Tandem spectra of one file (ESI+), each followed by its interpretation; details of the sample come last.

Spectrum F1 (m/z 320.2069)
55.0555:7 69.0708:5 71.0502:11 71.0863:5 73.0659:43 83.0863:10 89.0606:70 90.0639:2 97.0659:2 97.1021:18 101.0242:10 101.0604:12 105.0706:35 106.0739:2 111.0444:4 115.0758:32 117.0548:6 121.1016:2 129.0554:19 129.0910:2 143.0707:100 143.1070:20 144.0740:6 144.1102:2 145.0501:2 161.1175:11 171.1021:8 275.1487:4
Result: C15H30NO6+; most likely C15H26O6 as [M+NH4]+. No structure assigned. tR 704 s.
Peak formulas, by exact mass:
  171.1021: C9H15O3+ (loss of C6H15NO3)
  161.1175: C8H17O3+ (loss of C7H13NO3)
  143.1070: C8H15O2+ (loss of C7H15NO4)
  129.0554: C6H9O3+ (loss of C9H21NO3)
  117.0548: C5H9O3+
  115.0758: C6H11O2+
  111.0444: C6H7O2+
  105.0706: C8H9+
  101.0604: C5H9O2+
  101.0242: C4H5O3+
  97.1021: C7H13+
  89.0606: C4H9O2+
  83.0863: C6H11+
  73.0659: C4H9O+
  71.0863: C5H11+
  71.0502: C4H7O+
  69.0708: C5H9+
  55.0555: C4H7+

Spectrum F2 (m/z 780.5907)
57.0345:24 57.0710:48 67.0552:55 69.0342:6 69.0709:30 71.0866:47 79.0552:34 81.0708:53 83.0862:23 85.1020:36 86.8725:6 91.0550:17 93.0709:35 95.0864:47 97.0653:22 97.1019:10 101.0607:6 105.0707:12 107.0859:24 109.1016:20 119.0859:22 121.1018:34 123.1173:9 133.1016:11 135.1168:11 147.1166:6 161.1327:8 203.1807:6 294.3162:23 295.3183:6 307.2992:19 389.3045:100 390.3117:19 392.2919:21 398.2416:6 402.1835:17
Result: The ion is C45H83NO7P+. tR 704 s.
Peak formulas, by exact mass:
  402.1835: C22H29NO4P+
  392.2919: C20H43NO4P+
  390.3117: C25H42O3+•
  389.3045: C25H41O3+
  307.2992: C21H39O+
  294.3162: C20H40N+
  203.1807: C15H23+
  161.1327: C12H17+
  147.1166: C11H15+
  135.1168: C10H15+
  133.1016: C10H13+
  123.1173: C9H15+
  121.1018: C9H13+
  119.0859: C9H11+
  109.1016: C8H13+
  107.0859: C8H11+
  105.0707: C8H9+
  101.0607: C5H9O2+
  97.1019: C7H13+
  97.0653: C6H9O+
  95.0864: C7H11+
  93.0709: C7H9+
  91.0550: C7H7+
  85.1020: C6H13+
  83.0862: C6H11+
  81.0708: C6H9+
  79.0552: C6H7+
  71.0866: C5H11+
  69.0709: C5H9+
  69.0342: C4H5O+
  67.0552: C5H7+
  57.0710: C4H9+
  57.0345: C3H5O+

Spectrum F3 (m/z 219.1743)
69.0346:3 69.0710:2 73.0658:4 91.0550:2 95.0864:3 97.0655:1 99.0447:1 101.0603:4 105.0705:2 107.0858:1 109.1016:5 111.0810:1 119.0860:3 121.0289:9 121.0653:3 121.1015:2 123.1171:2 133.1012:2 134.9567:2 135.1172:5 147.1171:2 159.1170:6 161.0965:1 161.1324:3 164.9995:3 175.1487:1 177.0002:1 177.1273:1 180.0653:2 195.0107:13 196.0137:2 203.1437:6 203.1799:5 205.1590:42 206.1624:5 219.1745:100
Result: The ion is C15H23O+. tR 707 s.
Peak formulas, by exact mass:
  219.1745: precursor
  205.1590: C14H21O+ (loss of CH2)
  203.1437: C14H19O+ (loss of CH4)
  161.1324: C12H17+ (loss of C3H6O)
  159.1170: C12H15+ (loss of C3H8O)
  147.1171: C11H15+ (loss of C4H8O)
  135.1172: C10H15+ (loss of C5H8O)
  133.1012: C10H13+ (loss of C5H10O)
  121.1015: C9H13+ (loss of C6H10O)
  121.0653: C8H9O+ (loss of C7H14)
  119.0860: C9H11+ (loss of C6H12O)
  109.1016: C8H13+ (loss of C7H10O)
  105.0705: C8H9+ (loss of C7H14O)
  95.0864: C7H11+ (loss of C8H12O)
  91.0550: C7H7+ (loss of C8H16O)
  73.0658: C4H9O+ (loss of C11H14)
  69.0710: C5H9+ (loss of C10H14O)
  69.0346: C4H5O+ (loss of C11H18)
Candidates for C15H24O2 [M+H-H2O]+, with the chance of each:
  2,6-di-tert-butyl-4-methoxyphenol, COc1cc(C(C)(C)C)c(O)c(C(C)(C)C)c1 0.12
  3,5-Di-tert-butyl-4-hydroxybenzyl alcohol, CC(C)(C)c1cc(CO)cc(C(C)(C)C)c1O 0.10
  not listed 0.78

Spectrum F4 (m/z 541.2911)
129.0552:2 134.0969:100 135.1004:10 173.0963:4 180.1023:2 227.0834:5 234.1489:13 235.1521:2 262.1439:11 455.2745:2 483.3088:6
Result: Not annotated. tR 707 s.

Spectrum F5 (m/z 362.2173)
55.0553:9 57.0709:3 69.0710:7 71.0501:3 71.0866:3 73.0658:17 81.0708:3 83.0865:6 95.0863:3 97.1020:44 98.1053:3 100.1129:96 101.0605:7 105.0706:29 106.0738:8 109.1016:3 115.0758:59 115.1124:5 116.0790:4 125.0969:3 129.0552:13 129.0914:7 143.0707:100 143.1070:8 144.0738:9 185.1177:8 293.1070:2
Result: The ion is C17H32NO7+. tR 709 s.
Peak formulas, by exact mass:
  185.1177: C10H17O3+ (loss of C7H15NO4)
  143.1070: C8H15O2+
  129.0914: C7H13O2+
  129.0552: C6H9O3+
  115.1124: C7H15O+
  115.0758: C6H11O2+
  105.0706: C8H9+
  101.0605: C5H9O2+
  97.1020: C7H13+
  83.0865: C6H11+
  73.0658: C4H9O+
  69.0710: C5H9+
  55.0553: C4H7+

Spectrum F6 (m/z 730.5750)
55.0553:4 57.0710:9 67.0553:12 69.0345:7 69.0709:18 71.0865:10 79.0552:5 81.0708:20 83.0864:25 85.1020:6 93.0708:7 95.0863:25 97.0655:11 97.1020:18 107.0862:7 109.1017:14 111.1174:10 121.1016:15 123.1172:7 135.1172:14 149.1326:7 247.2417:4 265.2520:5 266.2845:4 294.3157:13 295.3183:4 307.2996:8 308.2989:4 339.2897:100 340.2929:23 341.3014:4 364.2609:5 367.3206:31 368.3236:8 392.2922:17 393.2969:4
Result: The ion is C41H81NO7P+. tR 712 s.
Peak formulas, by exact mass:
  392.2922: C20H43NO4P+
  367.3206: C23H43O3+
  364.2609: C18H39NO4P+
  339.2897: C21H39O3+
  307.2996: C21H39O+
  294.3157: C20H40N+
  265.2520: C18H33O+
  247.2417: C18H31+
  149.1326: C11H17+
  135.1172: C10H15+
  123.1172: C9H15+
  121.1016: C9H13+
  111.1174: C8H15+
  109.1017: C8H13+
  107.0862: C8H11+
  97.1020: C7H13+
  97.0655: C6H9O+
  95.0863: C7H11+
  93.0708: C7H9+
  85.1020: C6H13+
  83.0864: C6H11+
  81.0708: C6H9+
  79.0552: C6H7+
  71.0865: C5H11+
  69.0709: C5H9+
  69.0345: C4H5O+
  67.0553: C5H7+
  57.0710: C4H9+

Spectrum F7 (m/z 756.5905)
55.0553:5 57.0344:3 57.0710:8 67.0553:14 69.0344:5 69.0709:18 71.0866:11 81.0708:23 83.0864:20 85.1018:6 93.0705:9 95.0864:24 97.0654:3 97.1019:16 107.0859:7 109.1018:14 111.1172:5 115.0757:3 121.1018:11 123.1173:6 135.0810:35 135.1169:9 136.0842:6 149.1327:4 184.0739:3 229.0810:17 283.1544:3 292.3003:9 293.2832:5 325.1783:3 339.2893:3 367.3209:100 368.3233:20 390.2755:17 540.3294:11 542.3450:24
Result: The ion is C43H83NO7P+. Class: Glycerophospholipids. tR 712 s.
Peak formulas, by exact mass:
  390.2755: C24H38O4+•
  367.3209: C23H43O3+
  293.2832: C20H37O+
  292.3003: C20H38N+
  149.1327: C11H17+
  135.1169: C10H15+
  135.0810: C9H11O+
  123.1173: C9H15+
  121.1018: C9H13+
  111.1172: C8H15+
  109.1018: C8H13+
  107.0859: C8H11+
  97.1019: C7H13+
  95.0864: C7H11+
  93.0705: C7H9+
  85.1018: C6H13+
  83.0864: C6H11+
  81.0708: C6H9+
  71.0866: C5H11+
  69.0709: C5H9+
  69.0344: C4H5O+
  67.0553: C5H7+
  57.0710: C4H9+
  55.0553: C4H7+

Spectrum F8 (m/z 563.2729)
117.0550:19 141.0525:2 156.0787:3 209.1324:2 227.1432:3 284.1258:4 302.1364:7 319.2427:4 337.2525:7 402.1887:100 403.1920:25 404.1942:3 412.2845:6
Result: Unassigned. tR 713 s.

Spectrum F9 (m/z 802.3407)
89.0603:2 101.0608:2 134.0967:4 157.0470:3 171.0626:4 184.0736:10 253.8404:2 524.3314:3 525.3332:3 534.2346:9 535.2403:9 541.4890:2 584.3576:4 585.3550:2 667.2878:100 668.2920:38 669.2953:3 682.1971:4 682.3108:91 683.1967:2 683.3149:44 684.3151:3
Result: Unknown. tR 715 s.

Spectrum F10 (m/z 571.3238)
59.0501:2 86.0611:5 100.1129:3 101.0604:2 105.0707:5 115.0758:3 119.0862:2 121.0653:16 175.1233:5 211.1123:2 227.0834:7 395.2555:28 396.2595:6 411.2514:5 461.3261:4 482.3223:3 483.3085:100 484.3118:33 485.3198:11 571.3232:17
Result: Not annotated. tR 717 s.

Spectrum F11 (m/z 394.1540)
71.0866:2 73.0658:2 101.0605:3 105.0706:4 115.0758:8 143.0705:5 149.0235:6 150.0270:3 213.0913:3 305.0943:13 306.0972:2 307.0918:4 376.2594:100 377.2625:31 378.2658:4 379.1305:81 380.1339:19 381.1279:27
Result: Unknown. tR 717 s.

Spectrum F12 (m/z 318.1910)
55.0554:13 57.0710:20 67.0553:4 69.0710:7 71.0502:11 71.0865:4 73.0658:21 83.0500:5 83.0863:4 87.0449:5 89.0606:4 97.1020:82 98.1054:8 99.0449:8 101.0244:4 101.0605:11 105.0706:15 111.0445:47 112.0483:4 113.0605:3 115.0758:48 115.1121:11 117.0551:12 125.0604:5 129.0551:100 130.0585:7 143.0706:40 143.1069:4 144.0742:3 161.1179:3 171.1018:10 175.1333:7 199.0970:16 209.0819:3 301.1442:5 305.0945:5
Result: C15H28NO6+; most likely C15H24O6 as [M+NH4]+. No structure assigned. tR 718 s.
Peak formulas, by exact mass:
  199.0970: C10H15O4+ (loss of C5H13NO2)
  175.1333: C9H19O3+ (loss of C6H9NO3)
  171.1018: C9H15O3+ (loss of C6H13NO3)
  143.1069: C8H15O2+ (loss of C7H13NO4)
  129.0551: C6H9O3+ (loss of C9H19NO3)
  125.0604: C7H9O2+ (loss of C8H19NO4)
  117.0551: C5H9O3+
  115.1121: C7H15O+
  115.0758: C6H11O2+
  111.0445: C6H7O2+
  105.0706: C8H9+
  101.0605: C5H9O2+
  99.0449: C5H7O2+
  97.1020: C7H13+
  89.0606: C4H9O2+
  87.0449: C4H7O2+
  83.0863: C6H11+
  83.0500: C5H7O+
  73.0658: C4H9O+
  71.0502: C4H7O+
  69.0710: C5H9+
  57.0710: C4H9+
  55.0554: C4H7+

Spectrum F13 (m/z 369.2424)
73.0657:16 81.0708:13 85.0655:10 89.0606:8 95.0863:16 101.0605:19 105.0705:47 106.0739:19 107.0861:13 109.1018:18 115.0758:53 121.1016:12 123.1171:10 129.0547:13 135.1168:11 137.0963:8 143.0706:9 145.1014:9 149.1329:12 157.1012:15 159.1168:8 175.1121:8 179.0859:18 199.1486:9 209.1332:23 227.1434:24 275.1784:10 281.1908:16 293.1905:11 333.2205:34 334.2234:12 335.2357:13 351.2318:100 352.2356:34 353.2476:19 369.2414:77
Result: The ion is C24H33O3+. tR 718 s.
Peak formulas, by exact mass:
  369.2414: precursor
  351.2318: C24H31O2+ (loss of H2O)
  333.2205: C24H29O+ (loss of 2 H2O)
  293.1905: C21H25O+ (loss of C3H8O2)
  281.1908: C20H25O+ (loss of C4H8O2)
  227.1434: C16H19O+ (loss of C8H14O2)
  209.1332: C16H17+ (loss of C8H16O3)
  199.1486: C15H19+ (loss of C9H14O3)
  179.0859: C14H11+ (loss of C10H22O3)
  175.1121: C12H15O+ (loss of C12H18O2)
  159.1168: C12H15+
  157.1012: C12H13+
  149.1329: C11H17+
  145.1014: C11H13+
  137.0963: C9H13O+
  135.1168: C10H15+
  129.0547: C6H9O3+
  123.1171: C9H15+
  121.1016: C9H13+
  115.0758: C6H11O2+
  109.1018: C8H13+
  107.0861: C8H11+
  105.0705: C8H9+
  101.0605: C5H9O2+
  95.0863: C7H11+
  85.0655: C5H9O+
  81.0708: C6H9+
  73.0657: C4H9O+

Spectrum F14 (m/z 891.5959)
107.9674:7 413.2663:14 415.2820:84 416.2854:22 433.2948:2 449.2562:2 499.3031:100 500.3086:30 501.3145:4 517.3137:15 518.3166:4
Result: Unknown. tR 719 s.

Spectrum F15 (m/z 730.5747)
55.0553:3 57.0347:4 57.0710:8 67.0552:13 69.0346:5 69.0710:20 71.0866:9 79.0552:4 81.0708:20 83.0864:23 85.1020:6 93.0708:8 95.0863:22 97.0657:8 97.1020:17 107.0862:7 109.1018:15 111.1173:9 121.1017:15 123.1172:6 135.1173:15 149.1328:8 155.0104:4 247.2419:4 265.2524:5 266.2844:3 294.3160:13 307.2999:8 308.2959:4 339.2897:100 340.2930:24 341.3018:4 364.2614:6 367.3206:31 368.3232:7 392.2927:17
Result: The ion is C41H81NO7P+. Class: Glycerophospholipids. tR 722 s.
Peak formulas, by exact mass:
  392.2927: C20H43NO4P+
  367.3206: C23H43O3+
  364.2614: C18H39NO4P+
  339.2897: C21H39O3+
  308.2959: C20H38NO+
  307.2999: C21H39O+
  294.3160: C20H40N+
  265.2524: C18H33O+
  149.1328: C11H17+
  135.1173: C10H15+
  123.1172: C9H15+
  121.1017: C9H13+
  111.1173: C8H15+
  109.1018: C8H13+
  107.0862: C8H11+
  97.1020: C7H13+
  97.0657: C6H9O+
  95.0863: C7H11+
  93.0708: C7H9+
  85.1020: C6H13+
  83.0864: C6H11+
  81.0708: C6H9+
  79.0552: C6H7+
  71.0866: C5H11+
  69.0710: C5H9+
  69.0346: C4H5O+
  67.0552: C5H7+
  57.0710: C4H9+

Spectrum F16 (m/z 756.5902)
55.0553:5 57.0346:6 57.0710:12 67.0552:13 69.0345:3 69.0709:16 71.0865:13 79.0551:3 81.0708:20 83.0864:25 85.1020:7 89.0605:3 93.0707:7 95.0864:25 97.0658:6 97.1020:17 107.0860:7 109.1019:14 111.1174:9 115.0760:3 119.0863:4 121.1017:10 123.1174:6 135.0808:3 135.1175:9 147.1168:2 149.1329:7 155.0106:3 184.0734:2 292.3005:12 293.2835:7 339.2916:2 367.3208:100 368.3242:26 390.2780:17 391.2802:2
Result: C43H83NO7P+; most likely C43H82NO7P as [M+H]+. No structure assigned. Class: Glycerophospholipids. tR 723 s.
Peak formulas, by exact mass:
  390.2780: C20H41NO4P+
  367.3208: C23H43O3+
  293.2835: C20H37O+
  292.3005: C20H38N+
  149.1329: C11H17+
  135.1175: C10H15+
  123.1174: C9H15+
  121.1017: C9H13+
  119.0863: C9H11+
  111.1174: C8H15+
  109.1019: C8H13+
  107.0860: C8H11+
  97.1020: C7H13+
  97.0658: C6H9O+
  95.0864: C7H11+
  93.0707: C7H9+
  85.1020: C6H13+
  83.0864: C6H11+
  81.0708: C6H9+
  71.0865: C5H11+
  69.0709: C5H9+
  67.0552: C5H7+
  57.0710: C4H9+
  57.0346: C3H5O+
  55.0553: C4H7+

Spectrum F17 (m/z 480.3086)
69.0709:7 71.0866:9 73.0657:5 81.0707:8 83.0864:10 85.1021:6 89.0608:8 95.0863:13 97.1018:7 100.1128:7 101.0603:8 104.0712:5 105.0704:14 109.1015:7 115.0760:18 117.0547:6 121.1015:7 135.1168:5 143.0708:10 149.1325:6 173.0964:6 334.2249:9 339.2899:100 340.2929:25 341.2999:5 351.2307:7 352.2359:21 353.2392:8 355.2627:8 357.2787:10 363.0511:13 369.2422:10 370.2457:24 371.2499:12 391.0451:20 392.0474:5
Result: Lipid: LPE 18:1 (C23H46NO7P, [M+H]+). The chain is known only by its carbons and double bonds. tR 724 s.
Peak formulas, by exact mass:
  369.2422: C17H38O6P+ (loss of C6H9NO)
  355.2627: C17H40O5P+ (loss of C6H7NO2)
  351.2307: C17H36O5P+ (loss of C6H11NO2)
  339.2899: C21H39O3+ (loss of C2H8NO4P)
  173.0964: C12H13O+
  149.1325: C11H17+
  135.1168: C10H15+
  121.1015: C9H13+
  117.0547: C5H9O3+
  115.0760: C6H11O2+
  109.1015: C8H13+
  105.0704: C8H9+
  104.0712: C4H10NO2+
  101.0603: C5H9O2+
  100.1128: C6H14N+
  97.1018: C7H13+
  95.0863: C7H11+
  89.0608: C4H9O2+
  85.1021: C6H13+
  83.0864: C6H11+
  81.0707: C6H9+
  73.0657: C4H9O+
  71.0866: C5H11+
  69.0709: C5H9+

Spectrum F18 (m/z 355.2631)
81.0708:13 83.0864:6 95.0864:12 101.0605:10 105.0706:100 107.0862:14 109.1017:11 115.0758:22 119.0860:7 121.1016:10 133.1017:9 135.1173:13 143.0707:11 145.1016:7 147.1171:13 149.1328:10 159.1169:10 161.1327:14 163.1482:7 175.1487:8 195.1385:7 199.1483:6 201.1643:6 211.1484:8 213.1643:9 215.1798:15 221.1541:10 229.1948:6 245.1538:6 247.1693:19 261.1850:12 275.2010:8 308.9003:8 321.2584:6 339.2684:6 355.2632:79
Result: The ion is C24H35O2+. tR 724 s.
Peak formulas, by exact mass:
  355.2632: precursor
  275.2010: C18H27O2+ (loss of C6H8)
  261.1850: C17H25O2+ (loss of C7H10)
  247.1693: C16H23O2+ (loss of C8H12)
  245.1538: C16H21O2+ (loss of C8H14)
  229.1948: C17H25+ (loss of C7H10O2)
  221.1541: C14H21O2+ (loss of C10H14)
  215.1798: C16H23+ (loss of C8H12O2)
  213.1643: C16H21+ (loss of C8H14O2)
  211.1484: C16H19+ (loss of C8H16O2)
  201.1643: C15H21+ (loss of C9H14O2)
  199.1483: C15H19+ (loss of C9H16O2)
  195.1385: C12H19O2+ (loss of C12H16)
  175.1487: C13H19+ (loss of C11H16O2)
  163.1482: C12H19+ (loss of C12H16O2)
  161.1327: C12H17+ (loss of C12H18O2)
  159.1169: C12H15+ (loss of C12H20O2)
  149.1328: C11H17+
  147.1171: C11H15+
  145.1016: C11H13+
  135.1173: C10H15+
  133.1017: C10H13+
  121.1016: C9H13+
  119.0860: C9H11+
  115.0758: C6H11O2+
  109.1017: C8H13+
  107.0862: C8H11+
  105.0706: C8H9+
  101.0605: C5H9O2+
  95.0864: C7H11+
  83.0864: C6H11+
  81.0708: C6H9+

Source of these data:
Source: Fusarium fujikuroi
MS platform: Q Exactive
Sample metadata: material: culture extract; medium: high-nitrogen ICI medium (60 mM NH4NO3); treatment: conditioned medium of R. solanacearum ΔrmyA mutant (no ralsolamycin)
Title: Fusarium
Accession: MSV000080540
